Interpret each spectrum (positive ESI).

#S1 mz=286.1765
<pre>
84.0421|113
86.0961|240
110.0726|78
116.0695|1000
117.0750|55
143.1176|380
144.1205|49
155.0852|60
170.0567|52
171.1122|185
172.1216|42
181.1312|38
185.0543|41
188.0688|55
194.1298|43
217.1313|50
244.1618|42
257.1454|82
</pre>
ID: C13H24N3O4+; most likely C13H23N3O4 as [M+H]+. No structure assigned. Class: Carboxylic acids and derivatives. tR 1.8 min.
Structure candidates for C13H23N3O4 [M+H]+, most likely first: 26% Gly-Leu-Pro, CC(C)CC(NC(=O)CN)C(=O)N1CCCC1C(=O)O; 11% Gly-Ile-Pro, CCC(C)C(NC(=O)CN)C(=O)N1CCCC1C(=O)O; 5% CC(C)CC(N)C(=O)NCC(=O)N1CCCC1C(=O)O; 58% none of these

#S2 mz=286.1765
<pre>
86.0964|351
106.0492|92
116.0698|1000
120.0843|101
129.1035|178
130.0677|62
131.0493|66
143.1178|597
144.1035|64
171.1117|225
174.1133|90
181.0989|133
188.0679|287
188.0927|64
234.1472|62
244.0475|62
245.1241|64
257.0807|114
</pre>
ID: C13H24N3O4+; most likely C13H23N3O4 as [M+H]+. No structure assigned. Class: Carboxylic acids and derivatives. tR 1.9 min.
Structure candidates for C13H23N3O4 [M+H]+, most likely first: 14% CC(C)CC(N)C(=O)NCC(=O)N1CCCC1C(=O)O; 13% Gly-Leu-Pro, CC(C)CC(NC(=O)CN)C(=O)N1CCCC1C(=O)O; 11% Gly-Ile-Pro, CCC(C)C(NC(=O)CN)C(=O)N1CCCC1C(=O)O; 7% Ala-Val-Pro, CC(N)C(=O)NC(C(=O)N1CCCC1C(=O)O)C(C)C; 6% Ile-Gly-Pro, CCC(C)C(N)C(=O)NCC(=O)N1CCCC1C(=O)O; 49% none of these

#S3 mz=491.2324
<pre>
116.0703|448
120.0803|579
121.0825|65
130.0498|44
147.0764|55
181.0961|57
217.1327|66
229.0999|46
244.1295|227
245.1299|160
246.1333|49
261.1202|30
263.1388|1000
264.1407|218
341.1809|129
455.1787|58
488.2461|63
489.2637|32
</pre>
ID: Assigned ions: 263.1388 C14H19N2O3+, 244.1295 C10H18N3O4+, 116.0703 C5H10NO2+. C24H35N4O5S+; most likely C24H34N4O5S as [M+H]+. No structure assigned. tR 1.9 min.
Structure candidates for C24H34N4O5S [M+H]+, most likely first: 15% CSCCC(NC(=O)C1CCCN1)C(=O)NC(Cc1ccccc1)C(=O)N1CCCC1C(=O)O (in silico); 85% none of these

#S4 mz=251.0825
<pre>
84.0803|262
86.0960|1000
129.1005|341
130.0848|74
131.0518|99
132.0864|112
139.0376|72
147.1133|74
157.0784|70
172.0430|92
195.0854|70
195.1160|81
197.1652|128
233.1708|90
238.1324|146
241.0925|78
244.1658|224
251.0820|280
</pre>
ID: C10H16N2NaO2S+; most likely C10H16N2O2S as [M+Na]+. No structure assigned. Class: Carboxylic acids and derivatives. Another ion of the same compound would help confirm this. tR 1.9 min.

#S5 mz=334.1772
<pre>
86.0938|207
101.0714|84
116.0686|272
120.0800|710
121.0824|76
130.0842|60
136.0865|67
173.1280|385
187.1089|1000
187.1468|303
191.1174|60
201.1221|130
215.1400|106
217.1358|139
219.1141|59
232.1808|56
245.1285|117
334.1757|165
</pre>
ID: C17H24N3O4+; most likely C17H23N3O4 as [M+H]+. No structure assigned. tR 2.0 min.
Structure candidates for C17H23N3O4 [M+H]+, most likely first: 45% Phe-Ala-Pro, CC(NC(=O)C(N)Cc1ccccc1)C(=O)N1CCCC1C(=O)O; 9% Phe-Pro-Ala, CC(NC(=O)C1CCCN1C(=O)C(N)Cc1ccccc1)C(=O)O; 46% none of these

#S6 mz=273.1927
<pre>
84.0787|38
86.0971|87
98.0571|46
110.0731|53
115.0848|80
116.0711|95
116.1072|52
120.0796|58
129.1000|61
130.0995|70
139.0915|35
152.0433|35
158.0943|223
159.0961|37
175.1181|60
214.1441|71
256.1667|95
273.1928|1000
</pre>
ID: C12H25N4O3+; most likely C12H24N4O3 as [M+H]+. No structure assigned. Class: Carboxylic acids and derivatives. tR 2.0 min.
Structure candidates for C12H24N4O3 [M+H]+, most likely first: 11% Arg-C6:0, CCCCCC(=O)NC(CCCNC(=N)N)C(=O)O (in silico); 89% none of these

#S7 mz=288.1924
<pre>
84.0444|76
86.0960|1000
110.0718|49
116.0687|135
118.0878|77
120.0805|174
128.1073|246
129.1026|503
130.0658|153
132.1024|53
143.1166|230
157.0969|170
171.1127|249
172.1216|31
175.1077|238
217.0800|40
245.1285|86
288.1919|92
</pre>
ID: C13H26N3O4+; most likely C13H25N3O4 as [M+H]+. No structure assigned. tR 2.0 min.
Structure candidates for C13H25N3O4 [M+H]+, most likely first: 10% Gly-Val-Leu, CC(C)CC(NC(=O)C(NC(=O)CN)C(C)C)C(=O)O; 8% Gly-Leu-Val, CC(C)CC(NC(=O)CN)C(=O)NC(C(=O)O)C(C)C; 7% Leu-Gly-Val, CC(C)CC(N)C(=O)NCC(=O)NC(C(=O)O)C(C)C; 6% Gly-Ile-Val, CCC(C)C(NC(=O)CN)C(=O)NC(C(=O)O)C(C)C; 5% Gly-Val-Ile, CCC(C)C(NC(=O)C(NC(=O)CN)C(C)C)C(=O)O; 64% none of these

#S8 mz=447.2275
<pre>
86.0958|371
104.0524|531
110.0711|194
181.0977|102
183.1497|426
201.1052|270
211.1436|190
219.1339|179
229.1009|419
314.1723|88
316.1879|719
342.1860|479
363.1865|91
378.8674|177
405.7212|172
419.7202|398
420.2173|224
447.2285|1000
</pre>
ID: C19H35N4O6S+; most likely C19H34N4O6S as [M+H]+. No structure assigned. tR 2.1 min.

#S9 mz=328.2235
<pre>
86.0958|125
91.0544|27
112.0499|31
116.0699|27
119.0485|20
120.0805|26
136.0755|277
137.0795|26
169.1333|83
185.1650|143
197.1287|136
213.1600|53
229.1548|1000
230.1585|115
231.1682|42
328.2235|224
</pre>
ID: Assigned ions: 229.1548 C11H21N2O3+, 136.0755 C8H10NO+. C16H30N3O4+; most likely C16H29N3O4 as [M+H]+. No structure assigned. Class: Carboxylic acids and derivatives. tR 2.3 min.
Structure candidates for C16H29N3O4 [M+H]+, most likely first: 44% Diprotin B, CC(C)CC(NC(=O)C1CCCN1C(=O)C(N)C(C)C)C(=O)O; 30% CCC(C)C(NC(=O)C1CCCN1C(=O)C(N)C(C)C)C(=O)O; 26% none of these

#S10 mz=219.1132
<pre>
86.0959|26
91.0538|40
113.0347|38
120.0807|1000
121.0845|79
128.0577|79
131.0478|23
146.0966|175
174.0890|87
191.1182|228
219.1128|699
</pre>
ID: The ion is C12H15N2O2+. Class: Carboxylic acids and derivatives. tR 2.3 min.
Structure candidates for C12H14N2O2 [M+H]+, most likely first: 46% Cyclo(L-Phe-Ala), CC1NC(=O)C(Cc2ccccc2)NC1=O; 54% none of these

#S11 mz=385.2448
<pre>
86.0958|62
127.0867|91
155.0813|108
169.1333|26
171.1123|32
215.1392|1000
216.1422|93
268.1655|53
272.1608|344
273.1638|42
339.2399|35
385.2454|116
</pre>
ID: C18H33N4O5+; most likely C18H32N4O5 as [M+H]+. No structure assigned. tR 2.3 min.
Structure candidates for C18H32N4O5 [M+H]+, most likely first: 11% CCC(C)C(N)C(=O)NCC(=O)N1CCCC1C(=O)NC(C(=O)O)C(C)C (in silico); 11% CC(C)CC(N)C(=O)NCC(=O)N1CCCC1C(=O)NC(C(=O)O)C(C)C (in silico); 78% none of these

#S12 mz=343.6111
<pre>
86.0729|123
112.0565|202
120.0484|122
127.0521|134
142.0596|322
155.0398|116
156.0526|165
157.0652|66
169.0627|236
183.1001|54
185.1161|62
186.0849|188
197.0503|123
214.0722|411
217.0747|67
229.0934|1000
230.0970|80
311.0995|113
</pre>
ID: Not annotated. tR 2.5 min.

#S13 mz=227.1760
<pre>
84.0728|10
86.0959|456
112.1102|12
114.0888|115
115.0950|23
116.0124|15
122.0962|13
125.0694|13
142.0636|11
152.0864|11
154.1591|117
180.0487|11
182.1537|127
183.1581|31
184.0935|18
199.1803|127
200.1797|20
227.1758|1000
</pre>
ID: C12H23N2O2+; most likely C12H22N2O2 as [M+H]+. No structure assigned. Class: Carboxylic acids and derivatives. tR 2.8 min.
Structure candidates for C12H22N2O2 [M+H]+, most likely first: 51% Cyclo(L-leucyl-leucyl), CC(C)CC1NC(=O)C(CC(C)C)NC1=O; 4% Cyclo-(Leu-Ile), CCC(C)C1N=C(O)C(CC(C)C)N=C1O; 45% none of these

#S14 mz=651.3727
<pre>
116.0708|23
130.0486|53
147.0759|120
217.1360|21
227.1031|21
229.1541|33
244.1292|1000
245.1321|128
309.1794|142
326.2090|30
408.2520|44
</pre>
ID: Assigned ions: 244.1292 C10H18N3O4+, 147.0759 C5H11N2O3+. C31H51N6O9+; most likely C31H50N6O9 as [M+H]+. No structure assigned. tR 3.0 min.

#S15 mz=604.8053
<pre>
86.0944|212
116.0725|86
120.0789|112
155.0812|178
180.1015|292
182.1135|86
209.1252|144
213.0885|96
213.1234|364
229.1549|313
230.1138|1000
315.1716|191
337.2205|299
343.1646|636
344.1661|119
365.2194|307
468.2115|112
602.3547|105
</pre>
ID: No annotation. tR 3.1 min.

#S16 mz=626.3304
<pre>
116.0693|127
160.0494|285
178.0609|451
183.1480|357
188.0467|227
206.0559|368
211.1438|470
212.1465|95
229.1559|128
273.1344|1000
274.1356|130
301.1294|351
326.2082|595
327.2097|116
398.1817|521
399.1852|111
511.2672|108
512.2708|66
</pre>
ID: C31H44N7O7+; most likely C31H43N7O7 as [M+H]+. No structure assigned. tR 3.1 min.

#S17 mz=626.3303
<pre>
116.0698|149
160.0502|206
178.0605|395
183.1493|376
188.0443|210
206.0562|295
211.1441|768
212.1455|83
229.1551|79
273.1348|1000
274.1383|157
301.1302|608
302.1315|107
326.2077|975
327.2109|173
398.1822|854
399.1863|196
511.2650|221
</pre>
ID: C31H44N7O7+; most likely C31H43N7O7 as [M+H]+. No structure assigned. tR 3.1 min.

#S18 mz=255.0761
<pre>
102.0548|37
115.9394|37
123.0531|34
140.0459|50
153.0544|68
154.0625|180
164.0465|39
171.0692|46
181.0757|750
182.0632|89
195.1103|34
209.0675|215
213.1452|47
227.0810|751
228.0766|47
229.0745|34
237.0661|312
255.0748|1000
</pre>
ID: Fragment formulas: 237.0661 C14H9N2O2+, 227.0810 C13H11N2O2+, 181.0757 C12H9N2+. C14H11N2O3+; most likely C14H10N2O3 as [M+H]+. No structure assigned. tR 3.2 min.
Structure candidates for C14H10N2O3 [M+H]+, most likely first: 15% 9H-Pyrido(3,4-b)indole-3-carboxylic acid, 1-acetyl-, CC(=O)c1nc(C(=O)O)cc2c1[nH]c1ccccc12; 10% O=C(O)c1cc2c([nH]c3ccccc32)c(C=CO)n1 (in silico); 75% none of these

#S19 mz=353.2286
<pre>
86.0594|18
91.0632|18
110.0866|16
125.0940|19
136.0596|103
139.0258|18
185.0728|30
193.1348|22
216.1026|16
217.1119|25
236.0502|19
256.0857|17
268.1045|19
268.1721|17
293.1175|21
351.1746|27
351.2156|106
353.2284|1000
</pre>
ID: Unassigned. tR 3.2 min.

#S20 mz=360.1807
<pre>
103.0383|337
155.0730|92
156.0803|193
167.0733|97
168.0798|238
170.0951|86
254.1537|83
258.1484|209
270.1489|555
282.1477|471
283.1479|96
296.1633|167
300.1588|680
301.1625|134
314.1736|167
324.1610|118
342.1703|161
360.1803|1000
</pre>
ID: C20H26NO5+; most likely C20H25NO5 as [M+H]+. No structure assigned. tR 3.2 min.

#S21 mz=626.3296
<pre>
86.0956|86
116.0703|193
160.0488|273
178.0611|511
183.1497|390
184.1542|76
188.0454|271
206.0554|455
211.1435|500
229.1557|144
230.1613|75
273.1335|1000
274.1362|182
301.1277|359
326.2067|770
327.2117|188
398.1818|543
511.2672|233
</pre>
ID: Assigned ions: 398.1818 C20H24N5O4+, 178.0611 C8H8N3O2+. C31H44N7O7+; most likely C31H43N7O7 as [M+H]+. No structure assigned. Class: Carboxylic acids and derivatives. tR 3.2 min.

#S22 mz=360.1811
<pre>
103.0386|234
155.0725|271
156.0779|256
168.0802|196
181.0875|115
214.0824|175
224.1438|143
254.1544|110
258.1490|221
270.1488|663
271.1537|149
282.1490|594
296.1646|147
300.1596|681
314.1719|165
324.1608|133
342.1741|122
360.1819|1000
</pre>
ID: C20H26NO5+; most likely C20H25NO5 as [M+H]+. No structure assigned. tR 3.2 min.

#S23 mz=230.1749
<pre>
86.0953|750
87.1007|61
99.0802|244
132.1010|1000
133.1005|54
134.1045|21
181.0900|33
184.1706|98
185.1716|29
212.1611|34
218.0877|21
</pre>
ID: C12H24NO3+; most likely C12H23NO3 as [M+H]+. No structure assigned. Class: Carboxylic acids and derivatives. tR 3.2 min.

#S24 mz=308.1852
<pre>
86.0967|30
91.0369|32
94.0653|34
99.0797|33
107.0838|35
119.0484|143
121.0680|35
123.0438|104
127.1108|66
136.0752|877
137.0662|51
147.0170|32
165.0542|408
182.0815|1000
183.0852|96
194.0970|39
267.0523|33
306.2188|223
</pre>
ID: Formula C17H25NO4, ion [M+H]+. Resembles Tyr-C8:0 (CCCCCCCC(=O)NC(Cc1ccc(O)cc1)C(=O)O) but not peak for peak; possibly an isomer. tR 3.2 min.

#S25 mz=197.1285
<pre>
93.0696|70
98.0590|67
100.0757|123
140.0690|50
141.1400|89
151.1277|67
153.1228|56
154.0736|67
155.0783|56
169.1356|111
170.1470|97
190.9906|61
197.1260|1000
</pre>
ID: Not annotated. tR 3.2 min.

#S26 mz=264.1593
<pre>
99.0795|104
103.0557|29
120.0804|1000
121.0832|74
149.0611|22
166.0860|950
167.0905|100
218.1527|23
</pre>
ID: [M+H]+, C15H21NO3, CCCCCC(=O)NC(Cc1ccccc1)C(=O)O, Phe-C6:0 [level 2] No standard was run, so an isomer is possible. tR 3.3 min.

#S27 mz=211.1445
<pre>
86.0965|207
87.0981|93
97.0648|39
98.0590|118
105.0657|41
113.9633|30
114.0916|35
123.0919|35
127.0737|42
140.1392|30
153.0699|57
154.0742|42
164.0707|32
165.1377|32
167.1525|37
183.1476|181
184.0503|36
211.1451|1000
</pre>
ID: The ion is C11H19N2O2+. tR 3.5 min.
Structure candidates for C11H18N2O2 [M+H]+, most likely first: 15% Cyclo(proline-leucine), CC(C)CC1NC(=O)C2CCCN2C1=O; 3% CCCCC1NC(=O)C2CCCN2C1=O; 82% none of these

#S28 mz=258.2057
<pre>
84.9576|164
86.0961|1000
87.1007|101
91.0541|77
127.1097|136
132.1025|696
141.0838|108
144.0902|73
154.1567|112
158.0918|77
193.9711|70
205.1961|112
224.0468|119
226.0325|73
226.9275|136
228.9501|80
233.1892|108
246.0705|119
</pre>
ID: C14H28NO3+; most likely C14H27NO3 as [M+H]+. No structure assigned. Class: Carboxylic acids and derivatives. tR 3.7 min.
Structure candidates for C14H27NO3 [M+H]+, most likely first: 18% Leu-C8:0, CCCCCCCC(=O)NC(CC(C)C)C(=O)O; 82% none of these

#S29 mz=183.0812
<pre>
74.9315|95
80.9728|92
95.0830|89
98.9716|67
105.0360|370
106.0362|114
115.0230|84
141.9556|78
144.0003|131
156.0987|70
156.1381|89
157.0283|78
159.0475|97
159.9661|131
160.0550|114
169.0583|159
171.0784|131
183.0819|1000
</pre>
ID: Unknown. tR 3.8 min.

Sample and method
Source given for the study: Homo sapiens
Mass spectrometer: maXis
Sample: strain: Bacteroides dorei CL02T00C15; material: culture supernatant; method: C18 reverse phase, positive ESI, maXis Impact HD; setting: anaerobic; extract: SPE, 100% methanol elution; medium: tryptic soy broth
Project: HMP cultures full set
Keywords: bacteria, cultures, gut
